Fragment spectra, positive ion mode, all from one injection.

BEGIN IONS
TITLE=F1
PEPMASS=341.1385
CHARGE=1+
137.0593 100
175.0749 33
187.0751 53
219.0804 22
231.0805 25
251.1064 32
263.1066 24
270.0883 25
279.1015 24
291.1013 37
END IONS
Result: Composition C20H21O5+; not identified further. (p = 1.00). RT = 7.8 min.
Annotated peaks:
- 137.0593: C8H9O2+
- 175.0749: C11H11O2+ (loss of C9H10O3)
- 187.0751: C12H11O2+ (loss of C8H10O3)
- 219.0804: C16H11O+ (loss of C4H10O4)
- 231.0805: C17H11O+ (loss of C3H10O4)
- 251.1064: C17H15O2+ (loss of C3H6O3)
- 263.1066: C18H15O2+ (loss of C2H6O3)
- 270.0883: C16H14O4+•
- 279.1015: C18H15O3+ (loss of C2H6O2)
- 291.1013: C19H15O3+ (loss of CH6O2)

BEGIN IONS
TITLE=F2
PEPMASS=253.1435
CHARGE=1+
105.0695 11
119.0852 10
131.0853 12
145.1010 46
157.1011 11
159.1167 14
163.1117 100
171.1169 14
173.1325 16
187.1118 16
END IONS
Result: Likely formula C14H20O4 ([M+H]+, ion C14H21O4+). (p = 0.90). RT = 7.8 min.
Annotated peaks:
- 105.0695: C8H9+ (loss of C6H12O4)
- 119.0852: C9H11+ (loss of C5H10O4)
- 131.0853: C10H11+ (loss of C4H10O4)
- 145.1010: C11H13+ (loss of C3H8O4)
- 157.1011: C12H13+ (loss of C2H8O4)
- 159.1167: C12H15+ (loss of C2H6O4)
- 163.1117: C11H15O+ (loss of C3H6O3)
- 171.1169: C13H15+ (loss of CH6O4)
- 173.1325: C13H17+ (loss of CH4O4)
- 187.1118: C13H15O+ (loss of CH6O3)

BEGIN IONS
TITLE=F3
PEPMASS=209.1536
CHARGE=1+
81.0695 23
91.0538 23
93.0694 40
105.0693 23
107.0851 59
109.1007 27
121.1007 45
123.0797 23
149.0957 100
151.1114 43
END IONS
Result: Composition C13H21O2+; not identified further. (p = 1.00). RT = 7.8 min.
Annotated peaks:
- 81.0695: C6H9+ (loss of C7H12O2)
- 91.0538: C7H7+ (loss of C6H14O2)
- 93.0694: C7H9+ (loss of C6H12O2)
- 105.0693: C8H9+ (loss of C5H12O2)
- 107.0851: C8H11+ (loss of C5H10O2)
- 109.1007: C8H13+ (loss of C5H8O2)
- 121.1007: C9H13+ (loss of C4H8O2)
- 123.0797: C8H11O+ (loss of C5H10O)
- 149.0957: C10H13O+ (loss of C3H8O)
- 151.1114: C10H15O+ (loss of C3H6O)

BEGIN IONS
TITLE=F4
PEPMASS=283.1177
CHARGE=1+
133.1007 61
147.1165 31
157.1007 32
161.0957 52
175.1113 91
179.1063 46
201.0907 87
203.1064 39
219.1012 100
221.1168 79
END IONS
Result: Composition C14H19O6+; not identified further. (p = 1.00). RT = 7.9 min.
Annotated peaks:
- 133.1007: C10H13+ (loss of C4H6O6)
- 147.1165: C11H15+ (loss of C3H4O6)
- 157.1007: C12H13+ (loss of C2H6O6)
- 161.0957: C11H13O+ (loss of C3H6O5)
- 175.1113: C12H15O+ (loss of C2H4O5)
- 179.1063: C11H15O2+ (loss of C3H4O4)
- 201.0907: C13H13O2+ (loss of CH6O4)
- 203.1064: C13H15O2+ (loss of CH4O4)
- 219.1012: C13H15O3+ (loss of CH2O2 + H2O)
- 221.1168: C13H17O3+ (loss of CH2O3)

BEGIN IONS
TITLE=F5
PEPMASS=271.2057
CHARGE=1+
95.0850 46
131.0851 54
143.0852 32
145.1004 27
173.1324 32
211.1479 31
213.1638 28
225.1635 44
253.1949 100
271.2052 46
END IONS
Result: Composition C19H27O+; not identified further. (p = 1.00). RT = 7.9 min.
Annotated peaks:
- 95.0850: C7H11+ (loss of C12H16O)
- 131.0851: C10H11+ (loss of C9H16O)
- 143.0852: C11H11+ (loss of C8H16O)
- 145.1004: C11H13+ (loss of C8H14O)
- 173.1324: C13H17+ (loss of C6H10O)
- 211.1479: C16H19+ (loss of C3H8O)
- 213.1638: C16H21+ (loss of C3H6O)
- 225.1635: C17H21+ (loss of C2H6O)
- 253.1949: C19H25+ (loss of H2O)
- 271.2052: C19H27O+ (precursor)

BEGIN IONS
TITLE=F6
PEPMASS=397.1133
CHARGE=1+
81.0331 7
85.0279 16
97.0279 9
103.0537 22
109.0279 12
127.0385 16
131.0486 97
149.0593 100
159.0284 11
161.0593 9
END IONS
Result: Likely formula C18H20O10 ([M+H]+, ion C18H21O10+). (p = 0.75). RT = 8.1 min.
Annotated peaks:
- 81.0331: C5H5O+
- 85.0279: C4H5O2+
- 97.0279: C5H5O2+
- 103.0537: C8H7+
- 109.0279: C6H5O2+
- 127.0385: C6H7O3+
- 131.0486: C9H7O+
- 149.0593: C9H9O2+
- 159.0284: C6H7O5+
- 161.0593: C10H9O2+
Ranked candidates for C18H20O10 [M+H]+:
- O=C(O)CC(=O)OCC1OC(OC(=O)C=Cc2ccccc2)C(O)C(O)C1O (in silico), p=0.17
- none of these, p=0.83

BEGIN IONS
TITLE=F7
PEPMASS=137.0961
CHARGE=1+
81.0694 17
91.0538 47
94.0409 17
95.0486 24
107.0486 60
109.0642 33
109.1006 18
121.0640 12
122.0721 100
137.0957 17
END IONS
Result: Composition C9H13O+; not identified further. (p = 1.00). RT = 8.1 min.
Annotated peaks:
- 81.0694: C6H9+ (loss of C3H4O)
- 91.0538: C7H7+ (loss of C2H6O)
- 94.0409: C6H6O+•
- 95.0486: C6H7O+ (loss of C3H6)
- 107.0486: C7H7O+ (loss of C2H6)
- 109.0642: C7H9O+ (loss of C2H4)
- 109.1006: C8H13+ (loss of CO)
- 121.0640: C8H9O+ (loss of CH4)
- 122.0721: C8H10O+•
- 137.0957: C9H13O+ (precursor)

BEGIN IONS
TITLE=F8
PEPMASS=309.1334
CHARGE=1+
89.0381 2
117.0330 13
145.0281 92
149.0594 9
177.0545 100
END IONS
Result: Likely formula C16H20O6 ([M+H]+, ion C16H21O6+). Class: Cinnamic acids and derivatives. (p = 0.97). RT = 8.1 min.
Annotated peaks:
- 117.0330: C8H5O+ (loss of C8H16O5)
- 145.0281: C9H5O2+ (loss of C7H16O4)
- 149.0594: C9H9O2+ (loss of C7H12O4)
- 177.0545: C10H9O3+ (loss of C6H12O3)
Ranked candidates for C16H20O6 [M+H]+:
- COc1cc(C=CC(=O)OCCCCCC(=O)O)ccc1O, p=0.09
- COc1cc(C=CC(=O)OC(CC(C)C)C(=O)O)ccc1O (in silico), p=0.05
- none of these, p=0.86

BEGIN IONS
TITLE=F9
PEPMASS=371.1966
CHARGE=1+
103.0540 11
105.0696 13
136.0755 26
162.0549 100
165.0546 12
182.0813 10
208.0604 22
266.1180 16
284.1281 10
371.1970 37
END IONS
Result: Composition C21H27N2O4+; not identified further. (p = 0.99). RT = 8.2 min.
Annotated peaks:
- 103.0540: C8H7+
- 105.0696: C8H9+
- 136.0755: C8H10NO+
- 162.0549: C9H8NO2+
- 165.0546: C9H9O3+
- 182.0813: C9H12NO3+ (loss of C12H15NO)
- 208.0604: C10H10NO4+ (loss of C11H17N)
- 284.1281: C17H18NO3+ (loss of C4H9NO)
- 371.1970: C21H27N2O4+ (precursor)

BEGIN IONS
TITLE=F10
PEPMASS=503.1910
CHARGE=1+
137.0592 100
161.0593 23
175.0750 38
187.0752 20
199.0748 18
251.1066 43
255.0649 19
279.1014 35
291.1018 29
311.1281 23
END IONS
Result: Composition C26H31O10+; not identified further. (p = 1.00). RT = 8.2 min.
Annotated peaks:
- 137.0592: C8H9O2+
- 161.0593: C10H9O2+
- 175.0750: C11H11O2+
- 187.0752: C12H11O2+
- 199.0748: C13H11O2+
- 251.1066: C17H15O2+
- 255.0649: C15H11O4+
- 279.1014: C18H15O3+

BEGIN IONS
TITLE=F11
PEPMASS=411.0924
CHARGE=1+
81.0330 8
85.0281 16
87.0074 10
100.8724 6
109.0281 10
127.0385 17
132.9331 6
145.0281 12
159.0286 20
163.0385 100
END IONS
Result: Composition C18H19O11+; not identified further. (p = 0.99). RT = 8.3 min.
Annotated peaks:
- 81.0330: C5H5O+
- 85.0281: C4H5O2+
- 87.0074: C3H3O3+
- 109.0281: C6H5O2+
- 127.0385: C6H7O3+
- 145.0281: C9H5O2+
- 159.0286: C6H7O5+
- 163.0385: C9H7O3+

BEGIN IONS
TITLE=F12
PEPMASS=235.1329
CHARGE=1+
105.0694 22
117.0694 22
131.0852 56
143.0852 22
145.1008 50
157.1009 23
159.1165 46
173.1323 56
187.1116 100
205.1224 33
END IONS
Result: Likely formula C14H18O3 ([M+H]+, ion C14H19O3+). (p = 0.76). RT = 8.3 min.
Annotated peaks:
- 105.0694: C8H9+ (loss of C6H10O3)
- 117.0694: C9H9+ (loss of C5H10O3)
- 131.0852: C10H11+ (loss of C4H8O3)
- 143.0852: C11H11+ (loss of C3H8O3)
- 145.1008: C11H13+ (loss of C3H6O3)
- 157.1009: C12H13+ (loss of C2H6O3)
- 159.1165: C12H15+ (loss of C2H4O3)
- 173.1323: C13H17+ (loss of CH2O3)
- 187.1116: C13H15O+ (loss of CH4O2)
- 205.1224: C13H17O2+ (loss of CH2O)
Ranked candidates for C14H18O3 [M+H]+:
- Pterosin G, Cc1cc2c(c(C)c1CCO)C(=O)C(CO)C2, p=0.11
- CC1=CC2CC(C)(C)C(O)C2C2=C1COC2=O, p=0.04
- none of these, p=0.85

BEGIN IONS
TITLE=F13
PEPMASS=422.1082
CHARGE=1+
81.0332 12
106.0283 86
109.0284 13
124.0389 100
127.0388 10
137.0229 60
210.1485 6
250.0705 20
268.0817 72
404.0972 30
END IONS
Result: Likely formula C19H19NO10 ([M+H]+, ion C19H20NO10+). (p = 0.99). RT = 8.3 min.
Annotated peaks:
- 81.0332: C5H5O+
- 106.0283: C6H4NO+
- 109.0284: C6H5O2+
- 124.0389: C6H6NO2+
- 127.0388: C6H7O3+
- 137.0229: C7H5O3+
- 250.0705: C12H12NO5+ (loss of C7H8O5)
- 268.0817: C12H14NO6+ (loss of C7H6O4)
- 404.0972: C19H18NO9+ (loss of H2O)

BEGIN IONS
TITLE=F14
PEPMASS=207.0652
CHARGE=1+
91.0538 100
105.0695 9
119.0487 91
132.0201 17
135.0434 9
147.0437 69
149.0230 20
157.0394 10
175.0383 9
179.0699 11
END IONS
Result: Composition C11H11O4+; not identified further. (p = 1.00). RT = 8.3 min.
Annotated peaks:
- 91.0538: C7H7+ (loss of C4H4O4)
- 105.0695: C8H9+ (loss of C3H2O4)
- 119.0487: C8H7O+ (loss of C3H4O3)
- 135.0434: C8H7O2+ (loss of C3H4O2)
- 147.0437: C9H7O2+ (loss of C2H4O2)
- 149.0230: C8H5O3+ (loss of C3H6O)
- 175.0383: C10H7O3+ (loss of CH4O)
- 179.0699: C10H11O3+ (loss of CO)

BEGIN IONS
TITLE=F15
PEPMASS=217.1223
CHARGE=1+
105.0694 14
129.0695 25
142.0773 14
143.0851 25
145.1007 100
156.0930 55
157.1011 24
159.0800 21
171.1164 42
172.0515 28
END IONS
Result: Composition C14H17O2+; not identified further. (p = 1.00). RT = 8.4 min.
Annotated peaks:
- 105.0694: C8H9+ (loss of C6H8O2)
- 129.0695: C10H9+ (loss of C4H8O2)
- 142.0773: C11H10+•
- 143.0851: C11H11+ (loss of C3H6O2)
- 145.1007: C11H13+ (loss of C3H4O2)
- 156.0930: C12H12+•
- 157.1011: C12H13+ (loss of C2H4O2)
- 159.0800: C11H11O+ (loss of C3H6O)
- 171.1164: C13H15+ (loss of CH2O2)

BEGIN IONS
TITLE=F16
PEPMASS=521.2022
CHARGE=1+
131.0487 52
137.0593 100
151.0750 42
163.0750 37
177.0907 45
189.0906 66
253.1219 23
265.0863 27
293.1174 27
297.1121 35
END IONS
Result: Composition C26H33O11+; not identified further. (p = 1.00). RT = 8.4 min.
Annotated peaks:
- 131.0487: C9H7O+
- 137.0593: C8H9O2+
- 151.0750: C9H11O2+
- 163.0750: C10H11O2+
- 177.0907: C11H13O2+
- 189.0906: C12H13O2+
- 253.1219: C17H17O2+
- 297.1121: C18H17O4+

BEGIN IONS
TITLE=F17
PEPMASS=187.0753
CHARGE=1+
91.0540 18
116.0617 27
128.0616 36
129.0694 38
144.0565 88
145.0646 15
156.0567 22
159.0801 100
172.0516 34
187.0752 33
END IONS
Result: Composition C12H11O2+; not identified further. (p = 1.00). RT = 8.4 min.
Annotated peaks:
- 91.0540: C7H7+ (loss of C5H4O2)
- 116.0617: C9H8+•
- 128.0616: C10H8+•
- 129.0694: C10H9+ (loss of C2H2O2)
- 144.0565: C10H8O+•
- 145.0646: C10H9O+ (loss of C2H2O)
- 156.0567: C11H8O+•
- 159.0801: C11H11O+ (loss of CO)
- 172.0516: C11H8O2+•
- 187.0752: C12H11O2+ (precursor)

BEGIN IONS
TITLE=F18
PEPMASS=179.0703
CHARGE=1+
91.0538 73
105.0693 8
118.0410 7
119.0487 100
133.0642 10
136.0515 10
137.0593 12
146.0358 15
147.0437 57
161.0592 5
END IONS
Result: Composition C10H11O3+; not identified further. (p = 1.00). RT = 8.4 min.
Annotated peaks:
- 91.0538: C7H7+ (loss of C3H4O3)
- 105.0693: C8H9+ (loss of C2H2O3)
- 119.0487: C8H7O+ (loss of C2H4O2)
- 133.0642: C9H9O+ (loss of CH2O2)
- 136.0515: C8H8O2+•
- 137.0593: C8H9O2+ (loss of C2H2O)
- 146.0358: C9H6O2+•
- 147.0437: C9H7O2+ (loss of CH4O)
- 161.0592: C10H9O2+ (loss of H2O)

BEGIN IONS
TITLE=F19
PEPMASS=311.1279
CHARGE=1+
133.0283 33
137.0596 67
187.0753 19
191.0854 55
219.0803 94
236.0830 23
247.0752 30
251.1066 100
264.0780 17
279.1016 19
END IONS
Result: Composition C19H19O4+; not identified further. (p = 1.00). RT = 8.4 min.
Annotated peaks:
- 133.0283: C8H5O2+ (loss of C11H14O2)
- 137.0596: C8H9O2+ (loss of C11H10O2)
- 187.0753: C12H11O2+ (loss of C7H8O2)
- 191.0854: C15H11+ (loss of C4H8O4)
- 219.0803: C16H11O+ (loss of C3H8O3)
- 236.0830: C16H12O2+•
- 247.0752: C17H11O2+ (loss of C2H8O2)
- 251.1066: C17H15O2+ (loss of C2H4O2)
- 264.0780: C17H12O3+•
- 279.1016: C18H15O3+ (loss of CH4O)

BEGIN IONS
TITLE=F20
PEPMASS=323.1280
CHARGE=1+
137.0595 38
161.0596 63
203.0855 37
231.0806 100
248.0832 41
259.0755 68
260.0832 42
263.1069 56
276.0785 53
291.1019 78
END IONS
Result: Composition C20H19O4+; not identified further. (p = 1.00). RT = 8.4 min.
Annotated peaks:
- 137.0595: C8H9O2+ (loss of C12H10O2)
- 161.0596: C10H9O2+ (loss of C10H10O2)
- 203.0855: C16H11+ (loss of C4H8O4)
- 231.0806: C17H11O+ (loss of C3H8O3)
- 248.0832: C17H12O2+•
- 260.0832: C18H12O2+•

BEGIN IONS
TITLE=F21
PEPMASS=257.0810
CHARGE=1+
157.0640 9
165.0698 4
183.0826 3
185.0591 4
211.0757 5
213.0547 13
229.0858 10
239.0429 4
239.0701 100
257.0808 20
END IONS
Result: Composition C15H13O4+; not identified further. (p = 1.00). RT = 8.4 min.
Annotated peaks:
- 157.0640: C11H9O+ (loss of C4H4O3)
- 213.0547: C13H9O3+ (loss of C2H4O)
- 229.0858: C14H13O3+ (loss of CO)
- 239.0701: C15H11O3+ (loss of H2O)
- 257.0808: C15H13O4+ (precursor)

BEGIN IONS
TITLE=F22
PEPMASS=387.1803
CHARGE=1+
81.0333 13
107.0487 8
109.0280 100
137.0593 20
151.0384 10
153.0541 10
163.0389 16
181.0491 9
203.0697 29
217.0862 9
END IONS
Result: Composition C22H27O6+; not identified further. (p = 0.96). RT = 8.5 min.
Annotated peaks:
- 81.0333: C5H5O+
- 107.0487: C7H7O+
- 109.0280: C6H5O2+
- 137.0593: C8H9O2+
- 151.0384: C8H7O3+
- 153.0541: C8H9O3+
- 163.0389: C9H7O3+
- 181.0491: C9H9O4+
- 203.0697: C12H11O3+ (loss of C10H16O3)
- 217.0862: C13H13O3+ (loss of C9H14O3)

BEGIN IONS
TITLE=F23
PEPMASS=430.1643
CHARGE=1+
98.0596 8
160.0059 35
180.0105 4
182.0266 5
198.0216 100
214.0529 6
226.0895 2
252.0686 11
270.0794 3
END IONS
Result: Unassigned. RT = 8.5 min

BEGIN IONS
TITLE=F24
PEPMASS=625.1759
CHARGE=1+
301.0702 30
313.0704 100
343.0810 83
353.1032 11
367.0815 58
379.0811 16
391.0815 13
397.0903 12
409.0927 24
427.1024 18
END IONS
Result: Composition C28H33O16+; not identified further. Class: Flavonoids. (p = 1.00). RT = 8.5 min.
Annotated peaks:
- 301.0702: C16H13O6+
- 313.0704: C17H13O6+
- 343.0810: C18H15O7+
- 397.0903: C21H17O8+

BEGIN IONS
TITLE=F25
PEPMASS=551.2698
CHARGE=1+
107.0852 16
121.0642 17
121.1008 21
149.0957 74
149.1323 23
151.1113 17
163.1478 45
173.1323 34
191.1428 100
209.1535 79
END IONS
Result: Likely formula C25H42O13 ([M+H]+, ion C25H43O13+). (p = 0.98). RT = 8.5 min.
Annotated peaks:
- 107.0852: C8H11+
- 121.0642: C8H9O+
- 121.1008: C9H13+
- 149.0957: C10H13O+
- 149.1323: C11H17+
- 151.1113: C10H15O+
- 163.1478: C12H19+
- 173.1323: C13H17+
- 191.1428: C13H19O+
- 209.1535: C13H21O2+

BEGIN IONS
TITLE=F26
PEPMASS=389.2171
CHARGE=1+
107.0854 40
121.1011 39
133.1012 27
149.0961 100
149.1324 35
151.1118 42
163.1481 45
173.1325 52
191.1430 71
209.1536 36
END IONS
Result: Likely formula C19H32O8 ([M+H]+, ion C19H33O8+). (p = 0.97). RT = 8.6 min.
Annotated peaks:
- 107.0854: C8H11+
- 121.1011: C9H13+
- 133.1012: C10H13+
- 149.0961: C10H13O+
- 149.1324: C11H17+
- 151.1118: C10H15O+
- 163.1481: C12H19+
- 173.1325: C13H17+
- 191.1430: C13H19O+ (loss of C6H14O7)
- 209.1536: C13H21O2+ (loss of C6H12O6)

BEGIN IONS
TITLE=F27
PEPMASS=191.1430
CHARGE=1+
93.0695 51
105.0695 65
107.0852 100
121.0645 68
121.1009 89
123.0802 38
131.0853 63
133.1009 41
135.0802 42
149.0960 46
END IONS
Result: Composition C13H19O+; not identified further. (p = 1.00). RT = 8.6 min.
Annotated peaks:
- 93.0695: C7H9+ (loss of C6H10O)
- 105.0695: C8H9+ (loss of C5H10O)
- 107.0852: C8H11+ (loss of C5H8O)
- 121.0645: C8H9O+ (loss of C5H10)
- 121.1009: C9H13+ (loss of C4H6O)
- 123.0802: C8H11O+ (loss of C5H8)
- 131.0853: C10H11+ (loss of C3H8O)
- 133.1009: C10H13+ (loss of C3H6O)
- 135.0802: C9H11O+ (loss of C4H8)
- 149.0960: C10H13O+ (loss of C3H6)

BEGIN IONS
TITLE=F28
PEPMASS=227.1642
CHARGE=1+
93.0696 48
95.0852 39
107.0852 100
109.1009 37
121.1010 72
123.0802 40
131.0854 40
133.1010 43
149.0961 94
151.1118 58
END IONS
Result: Likely formula C13H22O3 ([M+H]+, ion C13H23O3+). (p = 0.98). RT = 8.6 min.
Annotated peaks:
- 93.0696: C7H9+ (loss of C6H14O3)
- 95.0852: C7H11+ (loss of C6H12O3)
- 107.0852: C8H11+ (loss of C5H12O3)
- 109.1009: C8H13+ (loss of C5H10O3)
- 121.1010: C9H13+ (loss of C4H10O3)
- 123.0802: C8H11O+ (loss of C5H12O2)
- 131.0854: C10H11+ (loss of C3H12O3)
- 133.1010: C10H13+ (loss of C3H10O3)
- 149.0961: C10H13O+ (loss of C3H10O2)
- 151.1118: C10H15O+ (loss of C3H8O2)

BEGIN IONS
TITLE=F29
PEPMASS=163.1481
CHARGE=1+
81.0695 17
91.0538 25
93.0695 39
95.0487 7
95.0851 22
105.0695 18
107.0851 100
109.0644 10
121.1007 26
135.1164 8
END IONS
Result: Composition C12H19+; not identified further. (p = 1.00). RT = 8.6 min.
Annotated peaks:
- 81.0695: C6H9+ (loss of C6H10)
- 91.0538: C7H7+ (loss of C5H12)
- 93.0695: C7H9+ (loss of C5H10)
- 95.0851: C7H11+ (loss of C5H8)
- 105.0695: C8H9+ (loss of C4H10)
- 107.0851: C8H11+ (loss of C4H8)
- 121.1007: C9H13+ (loss of C3H6)
- 135.1164: C10H15+ (loss of C2H4)

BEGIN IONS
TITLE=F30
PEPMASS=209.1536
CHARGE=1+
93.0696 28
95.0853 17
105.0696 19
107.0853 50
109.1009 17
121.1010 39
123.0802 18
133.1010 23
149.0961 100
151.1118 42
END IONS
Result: Composition C13H21O2+; not identified further. (p = 1.00). RT = 8.6 min.
Annotated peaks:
- 93.0696: C7H9+ (loss of C6H12O2)
- 95.0853: C7H11+ (loss of C6H10O2)
- 105.0696: C8H9+ (loss of C5H12O2)
- 107.0853: C8H11+ (loss of C5H10O2)
- 109.1009: C8H13+ (loss of C5H8O2)
- 121.1010: C9H13+ (loss of C4H8O2)
- 123.0802: C8H11O+ (loss of C5H10O)
- 133.1010: C10H13+ (loss of C3H8O2)
- 149.0961: C10H13O+ (loss of C3H8O)
- 151.1118: C10H15O+ (loss of C3H6O)

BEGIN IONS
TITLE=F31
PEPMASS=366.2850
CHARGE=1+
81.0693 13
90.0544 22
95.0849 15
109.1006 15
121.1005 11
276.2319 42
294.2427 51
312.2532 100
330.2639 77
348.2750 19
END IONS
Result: Likely formula C18H39NO6 ([M+H]+, ion C18H40NO6+). (p = 0.95). RT = 8.6 min.
Annotated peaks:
- 81.0693: C6H9+
- 90.0544: C3H8NO2+
- 95.0849: C7H11+
- 109.1006: C8H13+
- 121.1005: C9H13+
- 276.2319: C18H30NO+ (loss of H10O5)
- 294.2427: C18H32NO2+ (loss of H8O4)
- 312.2532: C18H34NO3+ (loss of 3 H2O)

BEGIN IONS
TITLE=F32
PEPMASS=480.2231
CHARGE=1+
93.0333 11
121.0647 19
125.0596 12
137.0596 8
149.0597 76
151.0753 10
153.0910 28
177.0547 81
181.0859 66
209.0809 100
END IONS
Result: Likely formula C24H30O9 ([M+NH4]+, ion C24H34NO9+). (p = 0.96). RT = 8.7 min.
Annotated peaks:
- 93.0333: C6H5O+
- 121.0647: C8H9O+
- 125.0596: C7H9O2+
- 137.0596: C8H9O2+
- 149.0597: C9H9O2+
- 151.0753: C9H11O2+
- 153.0910: C9H13O2+
- 177.0547: C10H9O3+
- 181.0859: C10H13O3+
- 209.0809: C11H13O4+

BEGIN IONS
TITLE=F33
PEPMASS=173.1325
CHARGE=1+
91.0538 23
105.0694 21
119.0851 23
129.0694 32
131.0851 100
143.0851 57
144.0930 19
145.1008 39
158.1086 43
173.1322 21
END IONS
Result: Composition C13H17+; not identified further. (p = 1.00). RT = 8.7 min.
Annotated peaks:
- 91.0538: C7H7+ (loss of C6H10)
- 105.0694: C8H9+ (loss of C5H8)
- 119.0851: C9H11+ (loss of C4H6)
- 129.0694: C10H9+ (loss of C3H8)
- 131.0851: C10H11+ (loss of C3H6)
- 143.0851: C11H11+ (loss of C2H6)
- 144.0930: C11H12+•
- 145.1008: C11H13+ (loss of C2H4)
- 158.1086: C12H14+•
- 173.1322: C13H17+ (precursor)

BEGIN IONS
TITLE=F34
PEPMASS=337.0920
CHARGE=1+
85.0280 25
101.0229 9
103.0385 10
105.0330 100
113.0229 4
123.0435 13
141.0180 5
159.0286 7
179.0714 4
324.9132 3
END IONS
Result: Tentative composition C16H17O8+. (p = 0.85). RT = 8.7 min.
Annotated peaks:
- 85.0280: C4H5O2+
- 101.0229: C4H5O3+
- 103.0385: C4H7O3+
- 105.0330: C7H5O+
- 123.0435: C7H7O2+
- 141.0180: C6H5O4+ (loss of C10H12O4)
- 159.0286: C6H7O5+ (loss of C10H10O3)

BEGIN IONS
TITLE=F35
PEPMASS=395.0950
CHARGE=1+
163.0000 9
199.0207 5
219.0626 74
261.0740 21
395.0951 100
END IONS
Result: [M+Na]+ of C16H20O10: O=C(OCC(O)COC1OC(C(=O)O)C(O)C(O)C1O)c1ccccc1, or an isomer much like it. (p = 0.98). RT = 8.7 min.
Annotated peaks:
- 163.0000: C6H4NaO4+
- 199.0207: C6H8NaO6+ (loss of C10H12O4)
- 219.0626: C10H12NaO4+ (loss of C6H8O6)
- 261.0740: C14H13O5+ (loss of C2H7NaO5)
- 395.0951: C16H20NaO10+ (precursor)

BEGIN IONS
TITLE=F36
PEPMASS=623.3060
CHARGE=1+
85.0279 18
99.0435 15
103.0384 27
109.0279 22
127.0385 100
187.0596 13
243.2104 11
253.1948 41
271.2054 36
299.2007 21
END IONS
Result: Composition C32H47O12+; not identified further. (p = 0.95). RT = 8.7 min.
Annotated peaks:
- 85.0279: C4H5O2+
- 99.0435: C5H7O2+
- 103.0384: C4H7O3+
- 109.0279: C6H5O2+
- 127.0385: C6H7O3+
- 187.0596: C8H11O5+
- 243.2104: C18H27+
- 253.1948: C19H25+
- 271.2054: C19H27O+

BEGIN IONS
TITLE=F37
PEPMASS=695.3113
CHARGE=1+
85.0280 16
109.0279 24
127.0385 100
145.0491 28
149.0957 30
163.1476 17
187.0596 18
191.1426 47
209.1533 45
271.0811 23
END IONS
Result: Likely formula C31H50O17 ([M+H]+, ion C31H51O17+). Class: Saccharolipids. (p = 0.95). RT = 8.7 min.
Annotated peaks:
- 85.0280: C4H5O2+
- 109.0279: C6H5O2+
- 127.0385: C6H7O3+
- 145.0491: C6H9O4+
- 149.0957: C10H13O+
- 163.1476: C12H19+
- 187.0596: C8H11O5+
- 191.1426: C13H19O+
- 209.1533: C13H21O2+
- 271.0811: C12H15O7+

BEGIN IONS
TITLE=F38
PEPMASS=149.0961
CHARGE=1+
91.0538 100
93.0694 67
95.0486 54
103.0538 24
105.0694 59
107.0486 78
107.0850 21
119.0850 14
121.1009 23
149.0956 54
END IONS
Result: Composition C10H13O+; not identified further. (p = 1.00). RT = 8.7 min.
Annotated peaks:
- 91.0538: C7H7+ (loss of C3H6O)
- 93.0694: C7H9+ (loss of C3H4O)
- 95.0486: C6H7O+ (loss of C4H6)
- 103.0538: C8H7+ (loss of C2H6O)
- 105.0694: C8H9+ (loss of C2H4O)
- 107.0486: C7H7O+ (loss of C3H6)
- 107.0850: C8H11+ (loss of C2H2O)
- 119.0850: C9H11+ (loss of CH2O)
- 121.1009: C9H13+ (loss of CO)
- 149.0956: C10H13O+ (precursor)

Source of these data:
Organism: Sorghum bicolor
Mass spectrometer: Orbitrap Fusion
Material: root
Strain: accession PI29
Method: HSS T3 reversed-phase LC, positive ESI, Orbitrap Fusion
Study: Sorghum Root Metabolomics
